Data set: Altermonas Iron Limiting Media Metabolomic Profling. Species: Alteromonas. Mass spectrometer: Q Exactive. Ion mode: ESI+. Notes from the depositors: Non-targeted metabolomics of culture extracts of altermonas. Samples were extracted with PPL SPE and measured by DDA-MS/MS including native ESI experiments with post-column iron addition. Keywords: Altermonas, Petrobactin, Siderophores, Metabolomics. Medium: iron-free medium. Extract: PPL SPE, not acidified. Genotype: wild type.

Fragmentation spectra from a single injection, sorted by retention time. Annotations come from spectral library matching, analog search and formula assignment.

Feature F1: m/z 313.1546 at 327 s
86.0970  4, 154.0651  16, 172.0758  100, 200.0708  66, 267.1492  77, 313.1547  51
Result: Ion C18H21N2O3+, likely [M+H]+ of C18H20N2O3; structure open. Likely class: Carboxylic acids and derivatives. (p = 1.00).
Assigned peaks: 86.0970 C5H12N+ | 154.0651 C11H8N+ | 172.0758 C11H10NO+ | 200.0708 C12H10NO2+ | 267.1492 C17H19N2O+ loss of CH2O2 | 313.1547 precursor

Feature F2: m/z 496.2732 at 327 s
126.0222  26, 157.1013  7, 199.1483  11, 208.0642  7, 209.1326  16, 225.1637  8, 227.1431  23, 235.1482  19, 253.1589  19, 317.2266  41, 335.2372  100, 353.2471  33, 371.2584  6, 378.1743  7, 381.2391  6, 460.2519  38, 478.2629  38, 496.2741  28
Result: Composition C26H42NO6S+; not identified further. Possibly formed in the source. (p = 1.00).
Assigned peaks: 126.0222 C2H8NO3S+ | 157.1013 C12H13+ | 199.1483 C15H19+ | 208.0642 C7H14NO4S+ | 209.1326 C16H17+ | 225.1637 C17H21+ | 227.1431 C16H19O+ | 235.1482 C18H19+ | 253.1589 C18H21O+ | 317.2266 C24H29+ | 335.2372 C24H31O+ | 353.2471 C24H33O2+ | 371.2584 C24H35O3+ | 378.1743 C20H28NO4S+ | 460.2519 C26H38NO4S+ loss of 2 H2O | 478.2629 C26H40NO5S+ loss of H2O | 496.2741 precursor

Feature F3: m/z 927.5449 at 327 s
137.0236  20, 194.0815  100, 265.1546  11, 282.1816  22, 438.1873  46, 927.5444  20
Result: No confident match or formula.

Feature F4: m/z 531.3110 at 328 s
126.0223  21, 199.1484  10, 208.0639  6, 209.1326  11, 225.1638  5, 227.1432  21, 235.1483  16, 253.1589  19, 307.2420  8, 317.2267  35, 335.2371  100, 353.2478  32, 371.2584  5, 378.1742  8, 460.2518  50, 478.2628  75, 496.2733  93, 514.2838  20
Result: Ion C26H47N2O7S+, likely [M+NH4]+ of C26H43NO7S; structure open. (p = 0.98).
Ranked candidates for C26H43NO7S [M+NH4]+: 7-oxo-taurodeoxycholate, CC(CCC(=O)NCCS(=O)(=O)O)C1CCC2C3C(=O)CC4CC(O)CCC4(C)C3CC(O)C12C 44% | other 56%
Assigned peaks: 126.0223 C2H8NO3S+ | 199.1484 C15H19+ | 208.0639 C7H14NO4S+ | 225.1638 C17H21+ | 227.1432 C16H19O+ | 371.2584 C24H35O3+ | 460.2518 C26H38NO4S+ loss of H9NO3 | 478.2628 C26H40NO5S+ loss of 2 H2O + NH3 | 496.2733 C26H42NO6S+ loss of H2O + NH3 | 514.2838 C26H44NO7S+ loss of NH3

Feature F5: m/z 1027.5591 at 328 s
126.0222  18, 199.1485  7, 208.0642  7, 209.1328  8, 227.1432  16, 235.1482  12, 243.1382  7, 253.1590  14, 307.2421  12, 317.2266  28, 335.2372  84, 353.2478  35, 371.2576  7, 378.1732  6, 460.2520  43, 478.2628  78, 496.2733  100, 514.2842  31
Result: Composition C52H87N2O14S2+; not identified further. (p = 0.97).
Assigned peaks: 126.0222 C2H8NO3S+ | 199.1485 C15H19+ | 208.0642 C7H14NO4S+ | 227.1432 C16H19O+ | 243.1382 C16H19O2+ | 371.2576 C24H35O3+ | 378.1732 C20H28NO4S+ | 460.2520 C26H38NO4S+ | 478.2628 C26H40NO5S+ | 496.2733 C26H42NO6S+ | 514.2842 C26H44NO7S+

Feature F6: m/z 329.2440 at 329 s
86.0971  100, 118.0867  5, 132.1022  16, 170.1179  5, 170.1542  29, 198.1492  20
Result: Ion C17H33N2O4+, likely [M+H]+ of C17H32N2O4; structure open. (p = 1.00).
Assigned peaks: 86.0971 C5H12N+ | 118.0867 C5H12NO2+ | 132.1022 C6H14NO2+ | 170.1179 C9H16NO2+ | 170.1542 C10H20NO+ | 198.1492 C11H20NO2+

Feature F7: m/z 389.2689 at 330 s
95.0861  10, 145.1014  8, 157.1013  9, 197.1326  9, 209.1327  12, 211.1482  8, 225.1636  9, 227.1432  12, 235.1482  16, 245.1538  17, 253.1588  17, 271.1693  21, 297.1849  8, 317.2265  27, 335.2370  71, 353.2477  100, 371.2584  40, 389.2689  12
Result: Composition C24H37O4+; not identified further. (p = 1.00).
Assigned peaks: 95.0861 C7H11+ | 145.1014 C11H13+ | 157.1013 C12H13+ | 197.1326 C15H17+ | 209.1327 C16H17+ | 211.1482 C16H19+ | 225.1636 C17H21+ | 227.1432 C16H19O+ | 245.1538 C16H21O2+ | 271.1693 C18H23O2+ | 317.2265 C24H29+ loss of H8O4 | 335.2370 C24H31O+ loss of 3 H2O | 353.2477 C24H33O2+ loss of 2 H2O | 371.2584 C24H35O3+ loss of H2O | 389.2689 precursor

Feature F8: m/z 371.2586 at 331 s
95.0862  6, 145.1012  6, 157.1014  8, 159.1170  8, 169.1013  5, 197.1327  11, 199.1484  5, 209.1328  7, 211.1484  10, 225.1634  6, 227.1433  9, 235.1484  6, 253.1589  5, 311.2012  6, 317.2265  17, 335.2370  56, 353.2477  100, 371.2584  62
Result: Composition C24H35O3+; not identified further. (p = 1.00).
Assigned peaks: 95.0862 C7H11+ | 145.1012 C11H13+ | 157.1014 C12H13+ | 159.1170 C12H15+ | 169.1013 C13H13+ | 197.1327 C15H17+ | 199.1484 C15H19+ | 209.1328 C16H17+ | 211.1484 C16H19+ | 225.1634 C17H21+ | 227.1433 C16H19O+ | 253.1589 C18H21O+ | 311.2012 C21H27O2+ loss of C3H8O | 317.2265 C24H29+ loss of 3 H2O | 335.2370 C24H31O+ loss of 2 H2O | 353.2477 C24H33O2+ loss of H2O | 371.2584 precursor

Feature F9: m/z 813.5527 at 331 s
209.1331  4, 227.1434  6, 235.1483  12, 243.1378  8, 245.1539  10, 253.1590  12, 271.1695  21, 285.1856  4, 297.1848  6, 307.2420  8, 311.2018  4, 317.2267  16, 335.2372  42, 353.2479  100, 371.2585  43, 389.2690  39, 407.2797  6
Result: Composition C48H77O10+; not identified further. Likely class: Steroids and steroid derivatives. (p = 1.00).
Assigned peaks: 209.1331 C16H17+ | 227.1434 C16H19O+ | 235.1483 C18H19+ | 243.1378 C16H19O2+ | 245.1539 C16H21O2+ | 253.1590 C18H21O+ | 271.1695 C18H23O2+ | 285.1856 C19H25O2+ | 297.1848 C20H25O2+ | 307.2420 C23H31+ | 311.2018 C21H27O2+ | 317.2267 C24H29+ | 335.2372 C24H31O+ | 353.2479 C24H33O2+ | 371.2585 C24H35O3+ | 389.2690 C24H37O4+ | 407.2797 C24H39O5+

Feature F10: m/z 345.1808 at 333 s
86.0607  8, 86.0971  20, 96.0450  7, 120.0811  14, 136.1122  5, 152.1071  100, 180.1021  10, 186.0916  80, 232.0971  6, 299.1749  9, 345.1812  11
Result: Ion C19H25N2O4+, likely [M+H]+ of C19H24N2O4; structure open. Likely class: Carboxylic acids and derivatives. (p = 0.79).
Assigned peaks: 86.0607 C4H8NO+ | 86.0971 C5H12N+ | 96.0450 C5H6NO+ | 120.0811 C8H10N+ | 136.1122 C9H14N+ | 152.1071 C9H14NO+ | 180.1021 C10H14NO2+ | 186.0916 C12H12NO+ | 232.0971 C13H14NO3+ | 299.1749 C18H23N2O2+ loss of CH2O2 | 345.1812 precursor

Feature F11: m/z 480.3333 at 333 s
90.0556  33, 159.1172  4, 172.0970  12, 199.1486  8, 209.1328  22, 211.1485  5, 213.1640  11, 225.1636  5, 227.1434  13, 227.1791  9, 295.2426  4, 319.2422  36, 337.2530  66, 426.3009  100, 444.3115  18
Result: [M+H]+ of Ala-CA (C27H45NO6); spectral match. CC(NC(=O)CCC(C)C1CCC2C3C(O)CC4CC(O)CCC4(C)C3CC(O)C12C)C(=O)O.
Assigned peaks: 90.0556 C3H8NO2+ | 159.1172 C12H15+ | 172.0970 C8H14NO3+ from *C(C)CCC(=O)NC(C)C(=O)O | 199.1486 C15H19+ | 209.1328 C16H17+ | 211.1485 C16H19+ | 213.1640 C16H21+ | 225.1636 C17H21+ | 227.1434 C16H19O+ | 227.1791 C17H23+ | 319.2422 C24H31+ | 337.2530 C24H33O+ | 426.3009 C27H40NO3+ loss of 3 H2O | 444.3115 C27H42NO4+ loss of 2 H2O

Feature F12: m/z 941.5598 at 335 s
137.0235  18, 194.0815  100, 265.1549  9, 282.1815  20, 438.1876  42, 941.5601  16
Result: No annotation.

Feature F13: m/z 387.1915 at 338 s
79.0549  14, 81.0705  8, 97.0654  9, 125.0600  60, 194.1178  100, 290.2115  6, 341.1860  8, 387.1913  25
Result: Ion C21H27N2O5+, likely [M+H]+ of C21H26N2O5; structure open. Likely class: Carboxylic acids and derivatives. (p = 0.92).
Assigned peaks: 79.0549 C6H7+ | 81.0705 C6H9+ | 97.0654 C6H9O+ | 125.0600 C7H9O2+ | 194.1178 C11H16NO2+ | 341.1860 C20H25N2O3+ loss of CH2O2 | 387.1913 precursor

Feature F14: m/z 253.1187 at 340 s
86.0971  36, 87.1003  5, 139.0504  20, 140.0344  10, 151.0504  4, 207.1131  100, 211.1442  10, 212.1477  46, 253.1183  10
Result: Ion C12H17N2O4+, likely [M+H]+ of C12H16N2O4; structure open. (p = 0.96).
Ranked candidates for C12H16N2O4 [M+H]+: CCC(C)C(NC(=O)c1ncccc1O)C(=O)O 16% | other 84%
Assigned peaks: 86.0971 C5H12N+ | 139.0504 C6H7N2O2+ | 140.0344 C6H6NO3+ | 151.0504 C7H7N2O2+ | 207.1131 C11H15N2O2+ loss of CH2O2 | 253.1183 precursor

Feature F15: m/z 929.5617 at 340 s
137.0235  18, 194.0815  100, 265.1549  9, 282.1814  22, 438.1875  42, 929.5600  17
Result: Not annotated.

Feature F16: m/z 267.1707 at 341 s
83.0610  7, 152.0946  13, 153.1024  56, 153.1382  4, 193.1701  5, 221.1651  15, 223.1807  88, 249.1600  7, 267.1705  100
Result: Composition C14H23N2O3+; not identified further. (p = 1.00).
Assigned peaks: 83.0610 C4H7N2+ | 152.0946 C8H12N2O+• | 153.1024 C8H13N2O+ | 153.1382 C9H17N2+ | 193.1701 C12H21N2+ loss of C2H2O3 | 221.1651 C13H21N2O+ loss of CH2O2 | 223.1807 C13H23N2O+ loss of CO2 | 249.1600 C14H21N2O2+ loss of H2O | 267.1705 precursor

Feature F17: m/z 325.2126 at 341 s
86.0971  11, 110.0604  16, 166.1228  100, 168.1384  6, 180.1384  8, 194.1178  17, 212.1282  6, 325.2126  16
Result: Composition C17H29N2O4+; not identified further. (p = 0.99).
Assigned peaks: 86.0971 C5H12N+ | 110.0604 C6H8NO+ | 166.1228 C10H16NO+ | 168.1384 C10H18NO+ | 180.1384 C11H18NO+ | 194.1178 C11H16NO2+ | 212.1282 C11H18NO3+ | 325.2126 precursor

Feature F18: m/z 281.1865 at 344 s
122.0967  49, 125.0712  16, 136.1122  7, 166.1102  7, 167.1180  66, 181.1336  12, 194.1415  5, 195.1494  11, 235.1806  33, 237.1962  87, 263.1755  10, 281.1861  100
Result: Composition C15H25N2O3+; not identified further. (p = 0.99).
Assigned peaks: 122.0967 C8H12N+ | 125.0712 C6H9N2O+ | 136.1122 C9H14N+ | 167.1180 C9H15N2O+ | 181.1336 C10H17N2O+ | 195.1494 C11H19N2O+ loss of C4H6O2 | 235.1806 C14H23N2O+ loss of CH2O2 | 237.1962 C14H25N2O+ loss of CO2 | 263.1755 C15H23N2O2+ loss of H2O | 281.1861 precursor

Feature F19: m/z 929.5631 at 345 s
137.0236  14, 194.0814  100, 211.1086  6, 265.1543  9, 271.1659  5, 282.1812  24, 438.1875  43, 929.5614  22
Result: Unknown.

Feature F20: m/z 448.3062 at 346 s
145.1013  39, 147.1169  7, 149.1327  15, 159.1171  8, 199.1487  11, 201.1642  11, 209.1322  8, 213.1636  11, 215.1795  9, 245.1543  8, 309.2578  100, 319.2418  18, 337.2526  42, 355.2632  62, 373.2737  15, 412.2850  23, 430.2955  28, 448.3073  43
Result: Composition C26H42NO5+; not identified further. (p = 1.00).
Assigned peaks: 145.1013 C11H13+ | 147.1169 C11H15+ | 149.1327 C11H17+ | 159.1171 C12H15+ | 199.1487 C15H19+ | 201.1642 C15H21+ | 209.1322 C16H17+ | 213.1636 C16H21+ | 215.1795 C16H23+ | 245.1543 C16H21O2+ | 309.2578 C23H33+ | 319.2418 C24H31+ | 337.2526 C24H33O+ | 355.2632 C24H35O2+ loss of C2H7NO3 | 373.2737 C24H37O3+ loss of C2H5NO2 | 412.2850 C26H38NO3+ loss of 2 H2O | 430.2955 C26H40NO4+ loss of H2O | 448.3073 precursor

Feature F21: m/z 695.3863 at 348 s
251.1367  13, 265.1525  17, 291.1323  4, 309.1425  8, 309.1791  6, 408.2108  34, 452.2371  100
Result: No annotation.

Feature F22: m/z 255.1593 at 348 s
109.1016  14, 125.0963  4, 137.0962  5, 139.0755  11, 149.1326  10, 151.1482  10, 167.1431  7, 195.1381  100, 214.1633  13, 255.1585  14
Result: Composition C14H23O4+; not identified further. (p = 0.99).
Assigned peaks: 109.1016 C8H13+ | 125.0963 C8H13O+ | 137.0962 C9H13O+ | 139.0755 C8H11O2+ | 149.1326 C11H17+ | 151.1482 C11H19+ | 167.1431 C11H19O+ loss of C3H4O3 | 195.1381 C12H19O2+ loss of C2H4O2 | 255.1585 precursor

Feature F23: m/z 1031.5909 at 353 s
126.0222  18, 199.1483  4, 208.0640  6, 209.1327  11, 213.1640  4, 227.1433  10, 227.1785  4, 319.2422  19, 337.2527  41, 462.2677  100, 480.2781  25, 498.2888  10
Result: Composition C52H91N2O14S2+; not identified further. Likely class: Steroids and steroid derivatives. (p = 1.00).
Ranked candidates for C26H45NO7S [2M+H]+: Taurocholic acid, CC(CCC(=O)NCCS(=O)(=O)O)C1CCC2C3C(O)CC4CC(O)CCC4(C)C3CC(O)C12C 30% | other 70%
Assigned peaks: 126.0222 C2H8NO3S+ | 199.1483 C15H19+ | 208.0640 C7H14NO4S+ | 213.1640 C16H21+ | 227.1433 C16H19O+ | 462.2677 C26H40NO4S+ | 480.2781 C26H42NO5S+ | 498.2888 C26H44NO6S+

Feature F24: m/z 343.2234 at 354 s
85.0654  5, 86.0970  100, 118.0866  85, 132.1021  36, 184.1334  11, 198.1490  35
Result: Ion C17H31N2O5+, likely [M+H]+ of C17H30N2O5; structure open. Likely class: Carboxylic acids and derivatives. (p = 1.00).
Ranked candidates for C17H30N2O5 [M+H]+: CC(C)CC(=O)C(=O)NC(CC(C)C)C(=O)NC(C(=O)O)C(C)C (in silico) 7% | CCC(C)C(=O)C(=O)NC(CC(C)C)C(=O)NC(C(=O)O)C(C)C (in silico) 3% | other 90%
Assigned peaks: 85.0654 C5H9O+ | 86.0970 C5H12N+ | 118.0866 C5H12NO2+ | 132.1021 C6H14NO2+ | 184.1334 C10H18NO2+ | 198.1490 C11H20NO2+

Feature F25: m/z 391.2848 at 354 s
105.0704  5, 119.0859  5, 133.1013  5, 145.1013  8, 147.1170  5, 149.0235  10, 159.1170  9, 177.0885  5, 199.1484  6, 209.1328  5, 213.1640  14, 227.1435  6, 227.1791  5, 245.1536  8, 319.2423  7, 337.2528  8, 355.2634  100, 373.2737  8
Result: Level 2: cholic acid | C24H40O5 | [M+H-H2O]+ | CC(CCC(=O)O)C1CCC2C3C(O)CC4CC(O)CCC4(C)C3CC(O)C12C Ambiguous: 1,3,12-Trihydroxycholan-24-oic acid (CC(CCC(=O)O)C1CCC2C3CCC4CC(O)CC(O)C4(C)C3CC(O)C12C) fits too.
Assigned peaks: 105.0704 C8H9+ | 119.0859 C9H11+ | 133.1013 C10H13+ | 145.1013 C11H13+ | 147.1170 C11H15+ | 149.0235 C8H5O3+ | 159.1170 C12H15+ | 199.1484 C15H19+ | 209.1328 C16H17+ | 213.1640 C16H21+ | 227.1791 C17H23+ | 245.1536 C16H21O2+ | 319.2423 C24H31+ loss of H8O4 | 337.2528 C24H33O+ loss of 3 H2O | 355.2634 C24H35O2+ loss of 2 H2O | 373.2737 C24H37O3+ loss of H2O

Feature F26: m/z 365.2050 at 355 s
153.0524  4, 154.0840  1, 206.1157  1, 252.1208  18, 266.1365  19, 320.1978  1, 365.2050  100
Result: Ion C17H30N2NaO5+, likely [M+Na]+ of C17H30N2O5; structure open. (p = 1.00).
Ranked candidates for C17H30N2O5 [M+Na]+: CC(C)CC(=O)C(=O)NC(CC(C)C)C(=O)NC(C(=O)O)C(C)C (in silico) 10% | CCC(C)C(NC(=O)C(=O)CC(C)C)C(=O)NC(C(=O)O)C(C)C (in silico) 6% | other 84%
Assigned peaks: 153.0524 C6H10NaO3+ | 154.0840 C6H13NNaO2+ | 206.1157 C10H17NNaO2+ | 252.1208 C11H19NNaO4+ | 266.1365 C12H21NNaO4+ loss of C5H9NO | 365.2050 precursor

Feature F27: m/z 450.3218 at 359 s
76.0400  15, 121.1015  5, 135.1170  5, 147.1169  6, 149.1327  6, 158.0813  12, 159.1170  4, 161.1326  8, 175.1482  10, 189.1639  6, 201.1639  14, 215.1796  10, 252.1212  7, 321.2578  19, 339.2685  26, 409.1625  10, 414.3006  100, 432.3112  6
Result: Putatively Glycoursodeoxycholic acid (C26H43NO5, [M+H]+): CC(CCC(=O)NCC(=O)O)C1CCC2C3C(O)CC4CC(O)CCC4(C)C3CCC12C The spectrum does not separate it from glycodeoxycholic acid (CC(CCC(=O)NCC(=O)O)C1CCC2C3CCC4CC(O)CCC4(C)C3CC(O)C12C).
Assigned peaks: 76.0400 C2H6NO2+ | 121.1015 C9H13+ | 135.1170 C10H15+ | 147.1169 C11H15+ | 149.1327 C11H17+ | 158.0813 C7H12NO3+ | 159.1170 C12H15+ | 161.1326 C12H17+ | 175.1482 C13H19+ | 189.1639 C14H21+ | 201.1639 C15H21+ | 215.1796 C16H23+ | 321.2578 C24H33+ | 339.2685 C24H35O+ | 414.3006 C26H40NO3+ loss of 2 H2O | 432.3112 C26H42NO4+ loss of H2O

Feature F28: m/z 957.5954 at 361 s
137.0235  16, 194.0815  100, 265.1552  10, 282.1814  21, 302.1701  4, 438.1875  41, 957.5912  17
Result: Unknown.

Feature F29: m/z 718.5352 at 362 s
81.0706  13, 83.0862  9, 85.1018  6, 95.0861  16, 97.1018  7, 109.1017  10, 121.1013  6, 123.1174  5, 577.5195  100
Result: phosphatidylethanolamine; PE 34:1; C39H76NO8P; [M+H]+.
Assigned peaks: 81.0706 C6H9+ | 83.0862 C6H11+ | 85.1018 C6H13+ | 95.0861 C7H11+ | 97.1018 C7H13+ | 109.1017 C8H13+ | 121.1013 C9H13+ | 123.1174 C9H15+ | 577.5195 C37H69O4+
